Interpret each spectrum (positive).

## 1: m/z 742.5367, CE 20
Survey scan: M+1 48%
105.070 25
109.099 20
121.099 18
121.105 37
135.120 38
149.105 19
173.131 15
184.074 24
201.170 38
600.503 17
601.519 999 C39H69O4+
602.521 467
603.528 140
604.539 24
-> Fragments are those of a phosphatidylethanolamine. Mass fits PE 36:3, C41H76NO8P, as [M+H]+. Retention time: 4.4 min.

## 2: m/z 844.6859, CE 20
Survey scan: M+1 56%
245.227 45 C18H29+
262.255 179 C18H32N+
263.236 50 C18H31O+
263.254 52
280.261 253 C18H34NO+
298.274 75 C18H36NO2+
646.614 126 C42H80NO3+
647.623 50
664.623 800 C42H82NO4+
665.623 435 C46H81O2+
666.634 98 C42H84NO4+
682.633 999 C42H84NO5+
683.635 500 C46H83O3+
684.642 151
-> C48H94NO10+; most likely C48H93NO10 as [M+H]+. No structure assigned. Class: Sphingolipids. Estimated probability 0.98. Retention time: 5.3 min.

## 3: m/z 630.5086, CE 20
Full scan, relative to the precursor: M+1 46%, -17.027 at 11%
109.103 97 C8H13+
119.083 66
121.099 63
121.107 66
147.117 81 C11H15+
149.133 57 C11H17+
159.118 88 C12H15+
243.214 68
261.222 178 C18H29O+
335.257 999 C21H35O3+
336.263 212
337.277 56
595.470 118 C39H63O4+
596.469 71 C38H62NO4+
-> Lipid: DG 18:3_18:3 (C39H64O5, [M+NH4]+). Chain lengths come from the fragments; sn-positions and double-bond positions are open. Retention time: 4.3 min.

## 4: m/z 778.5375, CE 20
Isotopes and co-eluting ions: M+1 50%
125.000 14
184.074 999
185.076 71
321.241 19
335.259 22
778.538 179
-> Lipid: PC 36:6 (C44H76NO8P, [M+H]+). Retention time: 3.6 min.

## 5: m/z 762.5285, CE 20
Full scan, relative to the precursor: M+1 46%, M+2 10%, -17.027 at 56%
109.102 27
121.101 39
126.054 20
153.126 22
159.117 12
186.147 14
261.227 19
312.813 12
313.274 25
573.486 999
574.493 365 C33H69NO4P+
575.453 44
575.486 55
575.513 36
-> The ion is C40H77NO10P+. Class: Glycerophospholipids. Estimated probability 0.98. Retention time: 3.6 min.

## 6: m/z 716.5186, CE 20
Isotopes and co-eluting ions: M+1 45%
109.102 38
123.119 28
137.136 10
239.238 28
263.233 24
306.280 30
313.273 17
337.270 13
575.428 15
575.501 999 C37H67O4+
576.504 418
577.507 90
578.501 10
716.523 18 precursor
-> PE 34:2, C39H74NO8P, [M+H]+; phosphatidylethanolamine by its class-specific fragments. Sum composition; the individual chains are not resolved. Retention time: 4.2 min.

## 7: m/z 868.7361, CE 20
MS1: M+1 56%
109.099 66
121.100 60
147.100 84
163.147 61 C12H19+
261.224 187 C18H29O+
317.247 53 C21H33O2+
573.486 999 C37H65O4+
574.486 510 C36H64NO4+
575.496 97
595.473 545 C39H63O4+
596.475 247
851.716 111 C55H95O6+
852.720 73
868.742 300 precursor
-> The ion is C55H98NO6+. Class: Glycerolipids. Estimated probability 1.00. Retention time: 7.7 min.

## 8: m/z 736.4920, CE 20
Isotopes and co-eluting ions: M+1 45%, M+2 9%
121.101 45
135.118 30
145.103 107
161.136 32
173.131 24
189.168 29
199.145 25
335.257 32
547.470 25
595.474 999 C39H63O4+
596.472 410
597.486 96
598.493 29
736.488 25 precursor
-> Level 3: PE 36:6 | C41H70NO8P | [M+H]+. Retention time: 3.6 min.

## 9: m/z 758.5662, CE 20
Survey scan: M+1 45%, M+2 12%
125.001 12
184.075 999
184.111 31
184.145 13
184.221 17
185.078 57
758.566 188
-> Fragments are those of a phosphatidylcholine. Mass fits PC 34:2, C42H80NO8P, as [M+H]+. Sum composition; the individual chains are not resolved. Retention time: 4.2 min.

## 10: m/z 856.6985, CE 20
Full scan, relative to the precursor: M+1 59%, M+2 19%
135.118 64 C10H15+
147.118 52 C11H15+
161.132 106 C12H17+
175.149 47 C13H19+
184.072 89
189.162 27 C14H21+
203.183 33
243.210 39 C18H27+
257.230 37
397.381 999 C29H49+
398.387 378
399.387 33
407.287 29
856.708 28 precursor
-> C53H90O7, seen as [M+NH4]+: *OCC1OC(OC2CCC3(C)C(=CCC4C3CCC3(C)C(C(C)CCC(CC)C(C)C)CCC43)C2)C(O)C(O)C1O with * = one 18:2 acyl chain. Retention time: 6.0 min.

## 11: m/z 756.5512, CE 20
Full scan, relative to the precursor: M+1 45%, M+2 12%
125.000 13
184.073 999 C5H15NO4P+
184.110 28
185.077 57
756.553 186 precursor
-> C42H79NO8P+; most likely C42H78NO8P as [M+H]+. No structure assigned. Class: Glycerophospholipids. Estimated probability 0.98. Retention time: 3.9 min.

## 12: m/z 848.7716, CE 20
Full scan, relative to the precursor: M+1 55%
109.103 33
123.119 66
313.250 65 C22H33O+
551.502 570 C35H67O4+
552.498 175 C34H66NO4+
552.521 98
555.391 46
575.447 31
575.507 999 C37H67O4+
576.509 479
577.513 97
578.400 35
578.513 36
848.766 103 precursor
-> Level 3: TG 50:2 | C53H98O6 | [M+NH4]+. Retention time: 8.5 min.

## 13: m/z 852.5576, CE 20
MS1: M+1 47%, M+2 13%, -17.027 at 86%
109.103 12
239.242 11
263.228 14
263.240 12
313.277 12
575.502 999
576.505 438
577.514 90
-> phosphatidylinositol; PI 34:2; C43H79O13P; [M+NH4]+. Retention time: 3.7 min.

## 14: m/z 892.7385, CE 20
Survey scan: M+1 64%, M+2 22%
109.101 48 C8H13+
121.103 75
135.116 52 C10H15+
261.221 124 C18H29O+
317.247 50 C21H33O2+
595.472 435 C39H63O4+
596.476 204
597.486 999 C39H65O4+
598.492 411
599.495 100
875.701 158
875.733 80
876.716 132 C56H94NO6+
892.740 513 precursor
-> triacylglycerol; TG 54:8; C57H94O6; [M+NH4]+. Retention time: 7.4 min.

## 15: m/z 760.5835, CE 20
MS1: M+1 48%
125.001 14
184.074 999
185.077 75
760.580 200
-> C42H83NO8P+; most likely C42H82NO8P as [M+H]+. No structure assigned. Class: Glycerophospholipids. Estimated probability 0.96. Retention time: 4.5 min.

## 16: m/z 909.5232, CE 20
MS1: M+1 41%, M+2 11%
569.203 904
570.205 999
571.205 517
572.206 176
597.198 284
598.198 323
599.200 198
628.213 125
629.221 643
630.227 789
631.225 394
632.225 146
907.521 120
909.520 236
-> Not annotated. Retention time: 4.4 min.

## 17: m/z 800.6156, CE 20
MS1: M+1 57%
121.099 46
123.121 48
149.137 33
173.072 44
189.163 29
249.169 45 C12H25O5+
306.282 28
659.507 23
659.594 999 C43H79O4+
660.595 338
661.601 78
673.587 23
673.618 43 C44H81O4+
800.624 52 precursor
-> Fragments are those of a phosphatidylethanolamine. Mass fits PE 40:2, C45H86NO8P, as [M+H]+. Retention time: 5.6 min.

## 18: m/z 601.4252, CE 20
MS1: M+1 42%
105.071 206 C8H9+
107.087 330 C8H11+
119.086 434 C9H11+
121.102 249
133.101 355 C10H13+
145.103 383 C11H13+
157.101 370 C12H13+
159.117 434 C12H15+
165.091 382 C10H13O2+
171.118 337 C13H15+
197.133 186 C15H17+
209.136 182
221.153 999 C14H21O2+
601.423 365 precursor
-> The ion is C40H57O4+. Class: Prenol lipids. Estimated probability 0.99. Retention time: 2.7 min.

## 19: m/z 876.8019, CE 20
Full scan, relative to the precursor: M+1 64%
135.112 72
337.272 98 C21H37O3+
575.504 999 C37H67O4+
576.493 176 C36H66NO4+
576.515 143 C33H70NO6+
577.519 546 C37H69O4+
578.455 72
578.533 104
579.522 455
579.549 561
580.535 262 C36H70NO4+
603.516 204
603.539 593 C39H71O4+
604.539 471
-> The ion is C55H106NO6+. Class: Glycerolipids. Estimated probability 0.96. Retention time: 8.9 min.

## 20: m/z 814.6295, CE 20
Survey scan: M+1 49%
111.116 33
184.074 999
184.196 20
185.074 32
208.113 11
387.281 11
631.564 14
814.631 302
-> [M+H]+ of PC 38:2, C46H88NO8P (rule-based lipid annotation). Retention time: 5.1 min.

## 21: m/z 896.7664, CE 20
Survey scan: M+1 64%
123.120 31
149.133 33
263.237 67 C18H31O+
337.273 36
597.488 67 C39H65O4+
599.502 999 C39H67O4+
600.505 451
601.506 152
601.532 51
602.523 41
879.737 148 C57H99O6+
880.745 122 C56H98NO6+
881.721 38
896.770 219 precursor
-> The ion is C57H102NO6+. Class: Glycerolipids. Estimated probability 1.00. Retention time: 8.0 min.

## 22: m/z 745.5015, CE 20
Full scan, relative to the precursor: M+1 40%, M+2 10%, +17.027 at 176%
109.102 27
121.100 27
122.108 34
133.099 32
135.118 28
174.136 43
306.282 28
313.276 90 C19H37O3+
317.244 35
335.251 49
573.484 999
574.400 25
574.495 579
575.496 89
-> C40H74O10P+; most likely C40H73O10P as [M+H]+. No structure assigned. Class: Glycerophospholipids. Estimated probability 0.96. Retention time: 3.7 min.

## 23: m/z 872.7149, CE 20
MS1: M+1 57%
262.254 168 C18H32N+
280.259 133
280.271 55
298.276 102 C18H36NO2+
593.268 113
674.642 126 C44H84NO3+
675.637 76 C48H83O+
692.652 793 C44H86NO4+
693.655 366
694.659 76
710.661 999 C44H88NO5+
711.663 559 C48H87O3+
712.656 52 C47H86NO3+
712.686 61 C44H90NO5+
-> C50H98NO10+; most likely C50H97NO10 as [M+H]+. No structure assigned. Class: Sphingolipids. Estimated probability 0.97. Retention time: 5.7 min.

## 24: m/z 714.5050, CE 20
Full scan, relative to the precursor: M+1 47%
107.086 15
109.097 19
109.104 18
121.100 41
135.106 25
239.239 18
261.222 16
304.262 16
313.273 13
573.406 22
573.486 999 C37H65O4+
574.492 399
575.499 98
714.512 19 precursor
-> phosphatidylethanolamine; PE 34:3; C39H72NO8P; [M+H]+. Retention time: 4.0 min.

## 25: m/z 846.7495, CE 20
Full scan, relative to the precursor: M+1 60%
239.235 76 C16H31O+
243.213 43 C18H27+
261.207 45 C14H29O4+
261.227 75
313.275 82 C19H37O3+
317.242 47
551.501 539 C35H67O4+
552.484 113
552.508 75
573.487 999 C37H65O4+
574.494 462
575.484 59
575.517 45
829.702 43
-> triacylglycerol; TG 50:3; C53H96O6; [M+NH4]+. Retention time: 8.2 min.

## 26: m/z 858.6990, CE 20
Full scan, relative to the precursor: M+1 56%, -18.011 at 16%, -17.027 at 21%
262.254 186 C18H32N+
280.263 185 C18H34NO+
281.270 44
298.276 60 C18H36NO2+
660.625 84 C43H82NO3+
661.633 49 C47H81O+
673.636 59 C41H85O6+
678.637 816 C43H84NO4+
679.645 320 C47H83O2+
680.623 51 C42H82NO5+
696.649 999 C43H86NO5+
697.618 84 C46H81O4+
697.654 372
698.649 119 C46H84NO3+
-> C49H96NO10+; most likely C49H95NO10 as [M+H]+. No structure assigned. Class: Sphingolipids. Estimated probability 0.97. Retention time: 5.5 min.

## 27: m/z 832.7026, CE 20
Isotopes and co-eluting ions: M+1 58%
135.118 53 C10H15+
147.117 106 C11H15+
161.133 108 C12H17+
175.147 39 C13H19+
203.180 42 C15H23+
243.213 43 C18H27+
257.224 37 C19H29+
261.262 31
315.301 38
383.280 44 C22H39O5+
397.383 999 C29H49+
398.387 307
399.388 48
401.289 101 C22H41O6+
-> Putatively Sitoindoside I (C51H90O7, [M+NH4]+): CCCCCCCCCCCCCCCC(=O)OCC1OC(OC2CCC3(C)C(=CCC4C3CCC3(C)C(C(C)CCC(CC)C(C)C)CCC43)C2)C(O)C(O)C1O Branching and double-bond position are not determined by this spectrum. Class: Lipids and lipid-like molecules / Steroids and steroid derivatives. Retention time: 6.2 min.

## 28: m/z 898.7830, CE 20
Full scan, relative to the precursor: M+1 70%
261.225 154
317.252 103
597.487 842 C39H65O4+
598.487 205 C38H64NO4+
599.498 215 C39H67O4+
601.515 879 C39H69O4+
601.541 268 C36H73O6+
602.504 148
602.526 408
603.530 999 C39H71O4+
604.541 285
881.759 175 C57H101O6+
882.784 123
898.782 440 precursor
-> The ion is C57H104NO6+. Class: Glycerolipids. Estimated probability 0.99. Retention time: 8.4 min.

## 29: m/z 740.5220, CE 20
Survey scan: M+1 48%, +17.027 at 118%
107.086 18
109.101 31
123.117 36
135.115 19
161.133 19
263.238 28
306.274 21
337.274 22
551.507 65 C35H67O4+
552.508 17
599.502 999 C39H67O4+
600.505 466
601.508 112
740.520 34 precursor
-> phosphatidylethanolamine; PE 36:4; C41H74NO8P; [M+H]+. Retention time: 4.0 min.

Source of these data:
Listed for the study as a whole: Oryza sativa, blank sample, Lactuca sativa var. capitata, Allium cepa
Acquired on: Waters Xevo G2 Q-Tof
This injection: growth med: soil (promix and vermiculite); tissue: leaf, stem; organism: Arachis hypogaea
Title: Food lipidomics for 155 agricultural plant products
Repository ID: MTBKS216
